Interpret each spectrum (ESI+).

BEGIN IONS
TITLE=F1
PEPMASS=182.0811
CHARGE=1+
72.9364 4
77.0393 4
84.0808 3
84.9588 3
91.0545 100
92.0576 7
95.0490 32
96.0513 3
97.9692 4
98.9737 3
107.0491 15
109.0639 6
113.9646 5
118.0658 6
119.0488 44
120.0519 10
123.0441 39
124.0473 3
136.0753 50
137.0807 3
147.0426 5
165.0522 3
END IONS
Neutral formula C9H11NO3 ([M+H]+); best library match Tyrosine, SMILES C(N)(Cc1ccc(O)cc1)C(=O)O. Observed at 20 s.
Assigned peaks: m/z 77.0393 C6H5+ phenyl; m/z 91.0545 C7H7+ benzyl/tropylium; m/z 95.0490 C6H7O+ (C3H5NO2 lost); m/z 107.0491 C7H7O+ hydroxybenzyl; m/z 109.0639 C7H9O+ (C2H3NO2 lost); m/z 118.0658 C8H8N+ (CH2O2 + H2O lost); m/z 119.0488 C8H7O+ (CH5NO2 lost); m/z 123.0441 C7H7O2+ (C2H5NO lost); m/z 136.0753 C8H10NO+ tyrosine immonium

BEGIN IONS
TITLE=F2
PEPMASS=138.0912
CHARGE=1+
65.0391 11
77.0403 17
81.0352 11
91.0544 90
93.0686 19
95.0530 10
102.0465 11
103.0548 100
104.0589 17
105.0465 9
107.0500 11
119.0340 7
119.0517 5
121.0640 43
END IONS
Ion formula C8H12NO+; adduct and structure open. Confidence 1.00. Observed at 24 s.
Assigned peaks: m/z 65.0391 C5H5+ (C3H7NO lost); m/z 91.0544 C7H7+ (CH5NO lost); m/z 102.0465 C8H6+•; m/z 103.0548 C8H7+ (H2O + NH3 lost); m/z 107.0500 C7H7O+ (CH5N lost); m/z 121.0640 C8H9O+ (NH3 lost)

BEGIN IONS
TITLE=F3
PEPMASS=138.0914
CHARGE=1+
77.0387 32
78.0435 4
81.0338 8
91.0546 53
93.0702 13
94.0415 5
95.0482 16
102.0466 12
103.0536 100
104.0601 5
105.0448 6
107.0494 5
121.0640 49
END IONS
Level 2: Tyramine | C8H11NO | [M+H]+ | NCCc1ccc(O)cc1. Observed at 27 s.
Assigned peaks: m/z 77.0387 C6H5+ phenyl; m/z 91.0546 C7H7+ benzyl/tropylium; m/z 93.0702 C7H9+ (CH3NO lost); m/z 95.0482 C6H7O+ (C2H5N lost); m/z 103.0536 C8H7+ (H2O + NH3 lost); m/z 121.0640 C8H9O+ (NH3 lost)

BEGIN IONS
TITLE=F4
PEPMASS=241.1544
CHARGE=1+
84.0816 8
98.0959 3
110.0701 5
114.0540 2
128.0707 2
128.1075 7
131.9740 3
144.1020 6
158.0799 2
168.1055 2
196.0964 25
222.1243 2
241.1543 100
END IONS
Ion formula C12H21N2O3+; adduct and structure open. Confidence 0.95. Observed at 27 s.
Assigned peaks: m/z 84.0816 C5H10N+; m/z 98.0959 C6H12N+; m/z 114.0540 C5H8NO2+; m/z 128.0707 C6H10NO2+; m/z 128.1075 C7H14NO+; m/z 144.1020 C7H14NO2+ (C5H7NO lost); m/z 196.0964 C10H14NO3+ (C2H7N lost); m/z 241.1543 C12H21N2O3+ precursor

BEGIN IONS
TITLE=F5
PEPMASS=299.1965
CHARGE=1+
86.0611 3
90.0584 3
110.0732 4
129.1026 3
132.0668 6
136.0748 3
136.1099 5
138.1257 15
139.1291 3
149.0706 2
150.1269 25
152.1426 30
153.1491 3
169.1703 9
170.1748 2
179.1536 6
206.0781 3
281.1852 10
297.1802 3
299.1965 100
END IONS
Ion C15H27N2O4+, likely [M+H]+ of C15H26N2O4; structure open. Class: Quinolizidines. Confidence 0.95. Observed at 38 s.
Assigned peaks: m/z 129.1026 C6H13N2O+; m/z 136.0748 C8H10NO+; m/z 149.0706 C8H9N2O+; m/z 150.1269 C10H16N+; m/z 152.1426 C10H18N+; m/z 169.1703 C10H21N2+; m/z 179.1536 C11H19N2+; m/z 281.1852 C15H25N2O3+ (H2O lost); m/z 299.1965 C15H27N2O4+ precursor
Structure candidates for C15H26N2O4 [M+H]+, most likely first: O=C(O)CCC(O)C(=O)NCC1CCCN2CCCCC12 (in silico) (16%); O=C(CC(O)CO)C(=O)NCC1CCCN2CCCCC12 (in silico) (3%); something else (81%)

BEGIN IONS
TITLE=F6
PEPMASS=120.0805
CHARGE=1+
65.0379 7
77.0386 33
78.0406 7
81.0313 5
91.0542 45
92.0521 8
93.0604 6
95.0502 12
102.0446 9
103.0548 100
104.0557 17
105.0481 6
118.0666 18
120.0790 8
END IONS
Ion formula C8H10N+; adduct and structure open. Confidence 1.00. Observed at 42 s.
Assigned peaks: m/z 65.0379 C5H5+ (C3H5N lost); m/z 77.0386 C6H5+ (C2H5N lost); m/z 91.0542 C7H7+ (CH3N lost); m/z 103.0548 C8H7+ (NH3 lost)

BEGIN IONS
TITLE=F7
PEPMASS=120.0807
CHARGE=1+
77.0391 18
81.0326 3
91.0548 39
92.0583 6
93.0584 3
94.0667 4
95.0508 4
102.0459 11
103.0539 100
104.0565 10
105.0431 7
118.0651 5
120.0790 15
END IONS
Ion formula C8H10N+; adduct and structure open. Confidence 1.00. Observed at 45 s.
Assigned peaks: m/z 77.0391 C6H5+ (C2H5N lost); m/z 91.0548 C7H7+ (CH3N lost); m/z 102.0459 C8H6+•; m/z 103.0539 C8H7+ (NH3 lost)

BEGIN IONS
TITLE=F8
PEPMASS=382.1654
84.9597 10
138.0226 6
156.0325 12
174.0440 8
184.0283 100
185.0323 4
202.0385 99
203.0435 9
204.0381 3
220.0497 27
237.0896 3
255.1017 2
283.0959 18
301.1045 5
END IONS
Unknown. Observed at 48 s.

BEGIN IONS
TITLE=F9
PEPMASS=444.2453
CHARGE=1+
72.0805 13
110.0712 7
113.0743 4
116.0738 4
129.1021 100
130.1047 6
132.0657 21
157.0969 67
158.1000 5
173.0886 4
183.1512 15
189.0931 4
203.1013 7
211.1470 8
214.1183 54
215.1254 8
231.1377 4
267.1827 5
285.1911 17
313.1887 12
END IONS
Ion C19H34N5O7+, likely [M+H]+ of C19H33N5O7; structure open. Confidence 0.98. Observed at 153 s.
Assigned peaks: m/z 72.0805 C4H10N+; m/z 110.0712 C5H8N3+; m/z 129.1021 C6H13N2O+; m/z 132.0657 C5H10NO3+; m/z 157.0969 C7H13N2O2+; m/z 214.1183 C9H16N3O3+; m/z 285.1911 C13H25N4O3+
Structure candidates for C19H33N5O7 [M+H]+, most likely first: CC(C)C(NC(=O)CN)C(=O)NCC(=O)NC(C(=O)N1CC(O)CC1C(=O)O)C(C)C (in silico) (18%); something else (82%)

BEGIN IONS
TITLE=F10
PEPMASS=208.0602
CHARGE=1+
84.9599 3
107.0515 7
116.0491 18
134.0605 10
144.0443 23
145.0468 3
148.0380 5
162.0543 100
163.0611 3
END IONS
Ion C10H10NO4+, likely [M+H]+ of C10H9NO4; structure open. Confidence 1.00. Observed at 154 s.
Assigned peaks: m/z 116.0491 C8H6N+ (C2H4O4 lost); m/z 134.0605 C8H8NO+ (C2H2O3 lost); m/z 144.0443 C9H6NO+ (CH2O2 + H2O lost); m/z 162.0543 C9H8NO2+ (CH2O2 lost)
Structure candidates for C10H9NO4 [M+H]+, most likely first: 2-(7-hydroxy-2-oxo-1,3-dihydroindol-3-yl)acetic acid, O=C(O)CC1C(=O)Nc2c(O)cccc21 (14%); 2-(6-hydroxy-2-oxo-1,3-dihydroindol-3-yl)acetic acid, O=C(O)CC1C(=O)Nc2cc(O)ccc21 (5%); 2-(5-hydroxy-2-oxo-1,3-dihydroindol-3-yl)acetic acid, O=C(O)CC1C(=O)Nc2ccc(O)cc21 (in silico) (3%); something else (78%)

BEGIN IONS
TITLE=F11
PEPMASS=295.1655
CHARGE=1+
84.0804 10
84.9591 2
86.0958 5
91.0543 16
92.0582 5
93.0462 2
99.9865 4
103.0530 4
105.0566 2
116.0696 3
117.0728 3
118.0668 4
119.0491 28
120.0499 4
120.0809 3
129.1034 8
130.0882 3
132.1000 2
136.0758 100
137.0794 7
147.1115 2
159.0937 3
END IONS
H-Tyr-Leu-OH, CC(C)CC(NC(=O)C(N)Cc1ccc(O)cc1)C(=O)O or a close isomer (C15H22N2O4, [M+H]+). Confidence 0.92. Observed at 165 s.
Assigned peaks: m/z 84.0804 C5H10N+; m/z 86.0958 C5H12N+; m/z 91.0543 C7H7+; m/z 119.0491 C8H7O+; m/z 136.0758 C8H10NO+
Structure candidates for C15H22N2O4 [M+H]+, most likely first: H-Tyr-Leu-OH, CC(C)CC(NC(=O)C(N)Cc1ccc(O)cc1)C(=O)O (39%); H-Tyr-Ile-OH, CCC(C)C(NC(=O)C(N)Cc1ccc(O)cc1)C(=O)O (9%); something else (52%)

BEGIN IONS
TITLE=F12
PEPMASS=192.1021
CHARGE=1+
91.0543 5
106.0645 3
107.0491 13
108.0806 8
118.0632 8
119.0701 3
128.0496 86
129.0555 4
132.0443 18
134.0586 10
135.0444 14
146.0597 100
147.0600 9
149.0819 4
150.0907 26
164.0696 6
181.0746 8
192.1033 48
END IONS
Ion formula C11H14NO2+; adduct and structure open. Confidence 0.99. Observed at 178 s.
Assigned peaks: m/z 91.0543 C7H7+; m/z 107.0491 C7H7O+ (C4H7NO lost); m/z 108.0806 C7H10N+ (C4H4O2 lost); m/z 128.0496 C9H6N+ (C2H8O2 lost); m/z 132.0443 C8H6NO+ (C3H8O lost); m/z 135.0444 C8H7O2+ (C3H7N lost); m/z 146.0597 C9H8NO+ (C2H6O lost); m/z 150.0907 C9H12NO+ (C2H2O lost); m/z 192.1033 C11H14NO2+ precursor

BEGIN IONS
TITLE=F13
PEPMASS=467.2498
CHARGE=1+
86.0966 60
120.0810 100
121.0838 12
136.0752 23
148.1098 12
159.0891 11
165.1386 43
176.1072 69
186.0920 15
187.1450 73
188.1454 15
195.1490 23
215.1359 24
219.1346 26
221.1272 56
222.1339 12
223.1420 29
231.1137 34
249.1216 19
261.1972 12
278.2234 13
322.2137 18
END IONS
Ion C22H35N4O7+, likely [M+H]+ of C22H34N4O7; structure open. Confidence 0.96. Observed at 189 s.
Assigned peaks: m/z 86.0966 C5H12N+; m/z 120.0810 C8H10N+; m/z 136.0752 C8H10NO+; m/z 165.1386 C10H17N2+; m/z 176.1072 C11H14NO+; m/z 186.0920 C12H12NO+; m/z 187.1450 C9H19N2O2+; m/z 195.1490 C11H19N2O+; m/z 219.1346 C9H19N2O4+; m/z 222.1339 C9H20NO5+; m/z 231.1137 C13H15N2O2+; m/z 278.2234 C16H28N3O+; m/z 322.2137 C19H30O4+•
Structure candidates for C22H34N4O7 [M+H]+, most likely first: CC(C)CC(NC(=O)C(NC(=O)C(N)Cc1ccccc1)C(C)O)C(=O)NC(CO)C(=O)O (in silico) (16%); CCC(C)C(NC(=O)C(NC(=O)C(N)Cc1ccccc1)C(C)O)C(=O)NC(CO)C(=O)O (in silico) (7%); something else (77%)

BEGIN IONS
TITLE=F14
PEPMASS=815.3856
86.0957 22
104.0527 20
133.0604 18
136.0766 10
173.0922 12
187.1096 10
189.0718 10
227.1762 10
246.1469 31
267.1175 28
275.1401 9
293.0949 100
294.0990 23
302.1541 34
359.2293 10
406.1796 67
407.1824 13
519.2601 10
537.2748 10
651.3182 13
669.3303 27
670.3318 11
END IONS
No confident match or formula. Observed at 192 s.

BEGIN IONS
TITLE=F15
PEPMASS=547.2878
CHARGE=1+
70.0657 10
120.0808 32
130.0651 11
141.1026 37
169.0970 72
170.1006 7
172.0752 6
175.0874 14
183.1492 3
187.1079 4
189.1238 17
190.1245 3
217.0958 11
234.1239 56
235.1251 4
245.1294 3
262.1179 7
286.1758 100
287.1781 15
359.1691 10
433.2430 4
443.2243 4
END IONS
Ion C26H39N6O7+, likely [M+H]+ of C26H38N6O7; structure open. Confidence 0.99. Observed at 207 s.
Assigned peaks: m/z 70.0657 C4H8N+; m/z 120.0808 C8H10N+; m/z 130.0651 C9H8N+; m/z 141.1026 C7H13N2O+; m/z 169.0970 C8H13N2O2+; m/z 172.0752 C11H10NO+; m/z 175.0874 C10H11N2O+; m/z 187.1079 C8H15N2O3+; m/z 189.1238 C8H17N2O3+; m/z 217.0958 C10H11N5O+•; m/z 234.1239 C12H16N3O2+; m/z 262.1179 C13H16N3O3+; m/z 286.1758 C13H24N3O4+; m/z 433.2430 C22H33N4O5+; m/z 443.2243 C18H31N6O7+
Structure candidates for C26H38N6O7 [M+H]+, most likely first: CC(NC(=O)C1CCCN1C(=O)C(Cc1ccccc1)NC(=O)C(N)CC(N)=O)C(=O)NC(C(=O)O)C(C)C (in silico) (23%); something else (77%)

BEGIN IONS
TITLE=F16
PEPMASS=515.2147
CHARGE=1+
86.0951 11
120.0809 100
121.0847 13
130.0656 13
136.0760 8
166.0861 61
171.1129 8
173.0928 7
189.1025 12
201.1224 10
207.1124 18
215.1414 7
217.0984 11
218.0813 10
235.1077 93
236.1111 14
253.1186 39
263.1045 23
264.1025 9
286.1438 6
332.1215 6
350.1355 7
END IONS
Ion C25H31N4O8+, likely [M+H]+ of C25H30N4O8; structure open. Confidence 0.97. Observed at 219 s.
Assigned peaks: m/z 120.0809 C8H10N+; m/z 130.0656 C9H8N+; m/z 136.0760 C8H10NO+; m/z 166.0861 C9H12NO2+; m/z 171.1129 C8H15N2O2+; m/z 173.0928 C7H13N2O3+; m/z 189.1025 C11H13N2O+; m/z 201.1224 C9H17N2O3+; m/z 207.1124 C11H15N2O2+; m/z 218.0813 C12H12NO3+; m/z 235.1077 C12H15N2O3+; m/z 253.1186 C12H17N2O4+; m/z 263.1045 C16H13N3O+•; m/z 264.1025 C17H14NO2+; m/z 286.1438 C17H20NO3+; m/z 350.1355 C16H20N3O6+
Structure candidates for C25H30N4O8 [M+H]+, most likely first: NC(CC(=O)O)C(=O)NC(Cc1ccccc1)C(=O)NC(CO)C(=O)NC(Cc1ccccc1)C(=O)O (in silico) (17%); NC(Cc1ccccc1)C(=O)NC(CC(=O)O)C(=O)NC(CO)C(=O)NC(Cc1ccccc1)C(=O)O (in silico) (5%); something else (78%)

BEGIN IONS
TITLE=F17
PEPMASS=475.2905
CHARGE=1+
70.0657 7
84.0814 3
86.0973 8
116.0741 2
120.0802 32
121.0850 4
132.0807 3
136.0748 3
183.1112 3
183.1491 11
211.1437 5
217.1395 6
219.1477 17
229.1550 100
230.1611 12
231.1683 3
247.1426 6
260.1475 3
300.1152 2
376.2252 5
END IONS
Ion C25H39N4O5+, likely [M+H]+ of C25H38N4O5; structure open. Confidence 0.98. Observed at 231 s.
Assigned peaks: m/z 70.0657 C4H8N+; m/z 86.0973 C5H12N+; m/z 120.0802 C8H10N+; m/z 183.1491 C10H19N2O+; m/z 211.1437 C11H19N2O2+; m/z 229.1550 C11H21N2O3+
Structure candidates for C25H38N4O5 [M+H]+, most likely first: CCC(C)C(NC(=O)C1CCCN1C(=O)C(Cc1ccccc1)NC(=O)C(N)C(C)C)C(=O)O (in silico) (12%); CC(C)CC(NC(=O)C1CCCN1C(=O)C(Cc1ccccc1)NC(=O)C(N)C(C)C)C(=O)O (in silico) (5%); something else (83%)

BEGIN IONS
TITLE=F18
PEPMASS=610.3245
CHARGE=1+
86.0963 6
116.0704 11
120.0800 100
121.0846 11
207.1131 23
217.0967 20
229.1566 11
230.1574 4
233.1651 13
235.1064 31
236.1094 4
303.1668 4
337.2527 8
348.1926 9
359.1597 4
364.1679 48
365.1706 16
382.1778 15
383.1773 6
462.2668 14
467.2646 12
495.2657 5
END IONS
Ion C32H44N5O7+, likely [M+H]+ of C32H43N5O7; structure open. Class: Polypeptides. Confidence 0.98. Observed at 251 s.
Assigned peaks: m/z 86.0963 C5H12N+; m/z 116.0704 C5H10NO2+; m/z 120.0800 C8H10N+; m/z 207.1131 C11H15N2O2+; m/z 217.0967 C12H13N2O2+; m/z 229.1566 C14H19N3+•; m/z 233.1651 C14H21N2O+; m/z 235.1064 C10H13N5O2+•; m/z 303.1668 C12H23N4O5+; m/z 337.2527 C24H33O+; m/z 348.1926 C18H26N3O4+; m/z 359.1597 C19H23N2O5+; m/z 364.1679 C23H24O4+•; m/z 382.1778 C23H26O5+•; m/z 467.2646 C26H35N4O4+
Structure candidates for C32H43N5O7 [M+H]+, most likely first: CC(C)CC(NC(=O)C(Cc1ccccc1)NC(=O)C(CO)NC(=O)C(N)Cc1ccccc1)C(=O)N1CCCC1C(=O)O (in silico) (14%); CCC(C)C(NC(=O)C(Cc1ccccc1)NC(=O)C(CO)NC(=O)C(N)Cc1ccccc1)C(=O)N1CCCC1C(=O)O (in silico) (10%); something else (76%)

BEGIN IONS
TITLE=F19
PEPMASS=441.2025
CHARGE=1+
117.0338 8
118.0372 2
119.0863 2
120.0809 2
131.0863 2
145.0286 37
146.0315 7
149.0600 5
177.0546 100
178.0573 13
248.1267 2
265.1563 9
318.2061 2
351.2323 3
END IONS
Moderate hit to Diferuloyl putrescine, COc1cc(C=CC(=O)NCCCCNC(=O)C=Cc2ccc(O)c(OC)c2)ccc1O; C24H28N2O6 as [M+H]+. The formula is firmer than the structure. Observed at 253 s.
Assigned peaks: m/z 117.0338 C8H5O+; m/z 145.0286 C9H5O2+; m/z 149.0600 C9H9O2+; m/z 177.0546 C10H9O3+

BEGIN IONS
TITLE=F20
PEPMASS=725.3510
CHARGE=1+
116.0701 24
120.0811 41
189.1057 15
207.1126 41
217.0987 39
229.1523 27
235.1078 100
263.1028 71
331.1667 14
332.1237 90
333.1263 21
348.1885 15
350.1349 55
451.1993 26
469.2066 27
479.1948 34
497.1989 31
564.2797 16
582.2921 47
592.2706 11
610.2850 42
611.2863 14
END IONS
Ion C36H49N6O10+, likely [M+H]+ of C36H48N6O10; structure open. Confidence 0.98. Observed at 259 s.
Assigned peaks: m/z 116.0701 C5H10NO2+; m/z 120.0811 C8H10N+; m/z 207.1126 C11H15N2O2+; m/z 235.1078 C12H15N2O3+; m/z 263.1028 C13H15N2O4+; m/z 331.1667 C19H19N6+; m/z 332.1237 C16H18N3O5+; m/z 348.1885 C13H26N5O6+; m/z 350.1349 C16H20N3O6+; m/z 451.1993 C26H29NO6+•; m/z 479.1948 C27H29NO7+•; m/z 497.1989 C20H29N6O9+; m/z 582.2921 C30H40N5O7+; m/z 610.2850 C31H40N5O8+

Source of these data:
Organism or sample type: Acinonyx jubatus
Instrument: maXis
Method: C18 positive ESI maXis
Time: DAY 21
Treatment: diet change to new meat diet
Health: healthy
Material: feces
Study: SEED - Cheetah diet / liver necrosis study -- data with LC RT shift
